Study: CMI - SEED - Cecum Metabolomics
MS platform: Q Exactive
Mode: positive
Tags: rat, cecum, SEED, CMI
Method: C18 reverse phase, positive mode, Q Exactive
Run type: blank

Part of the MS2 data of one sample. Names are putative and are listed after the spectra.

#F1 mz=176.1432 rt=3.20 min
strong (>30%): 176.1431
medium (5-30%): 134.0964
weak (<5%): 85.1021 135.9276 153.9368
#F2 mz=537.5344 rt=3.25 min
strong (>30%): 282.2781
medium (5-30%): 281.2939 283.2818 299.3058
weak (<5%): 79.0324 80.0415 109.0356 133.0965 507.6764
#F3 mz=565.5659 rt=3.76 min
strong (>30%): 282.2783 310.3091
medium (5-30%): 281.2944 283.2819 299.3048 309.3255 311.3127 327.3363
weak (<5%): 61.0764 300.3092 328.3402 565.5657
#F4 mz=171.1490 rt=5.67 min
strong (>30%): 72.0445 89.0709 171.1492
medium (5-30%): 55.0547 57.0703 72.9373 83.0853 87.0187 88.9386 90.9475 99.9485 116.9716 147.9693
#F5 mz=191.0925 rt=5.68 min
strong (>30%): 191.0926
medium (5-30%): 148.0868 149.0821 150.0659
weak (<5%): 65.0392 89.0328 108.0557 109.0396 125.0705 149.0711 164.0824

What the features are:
F1 (176.1432): The ion is C12H18N+.
Peak formulas, by exact mass: 176.1431: C12H18N+ precursor; 134.0964: C9H12N+ (loss of C3H6); 85.1021: C6H13+ (loss of C6H5N)
F2 (537.5344): Likely formula C34H68N2O2 ([M+H]+, ion C34H69N2O2+). Class: Fatty Acyls.
Possible structures for C34H68N2O2 [M+H]+ (probability): N-[2-(hexadecanoylamino)ethyl]hexadecanamide, CCCCCCCCCCCCCCCC(=O)NCCNC(=O)CCCCCCCCCCCCCCC: 0.58; other: 0.42
Peak formulas, by exact mass: 299.3058: C18H39N2O+; 282.2781: C18H36NO+; 281.2939: C18H37N2+
F3 (565.5659): Likely formula C36H72N2O2 ([M+H]+, ion C36H73N2O2+). Class: Fatty Acyls.
Possible structures for C36H72N2O2 [M+H]+ (probability): N-[2-(hexadecanoylamino)ethyl]octadecanamide, CCCCCCCCCCCCCCCCCC(=O)NCCNC(=O)CCCCCCCCCCCCCCC: 0.57; other: 0.43
Peak formulas, by exact mass: 565.5657: C36H73N2O2+ precursor; 327.3363: C20H43N2O+; 310.3091: C20H40NO+; 309.3255: C20H41N2+; 299.3048: C18H39N2O+; 282.2783: C18H36NO+; 281.2944: C18H37N2+
F4 (171.1490): Likely formula C9H18N2O ([M+H]+, ion C9H19N2O+).
Possible structures for C9H18N2O [M+H]+ (probability): 3-Cyclohexyl-1,1-dimethylurea, CN(C)C(=O)NC1CCCCC1: 0.42; other: 0.58
Peak formulas, by exact mass: 171.1492: C9H19N2O+ precursor; 89.0709: C3H9N2O+ (loss of C6H10); 83.0853: C6H11+ (loss of C3H8N2O); 72.0445: C3H6NO+ (loss of C6H13N); 57.0703: C4H9+; 55.0547: C4H7+
F5 (191.0925): The ion is C9H11N4O+.
Peak formulas, by exact mass: 191.0926: C9H11N4O+ precursor; 164.0824: C8H10N3O+ (loss of HCN); 150.0659: C7H8N3O+ (loss of C2H3N); 149.0821: C7H9N4+ (loss of C2H2O); 149.0711: C8H9N2O+ (loss of CH2N2); 148.0868: C8H10N3+ (loss of HNCO); 125.0705: C6H9N2O+ (loss of C3H2N2); 109.0396: C5H5N2O+ (loss of C4H6N2); 108.0557: C5H6N3+ (loss of C4H5NO); 65.0392: C5H5+
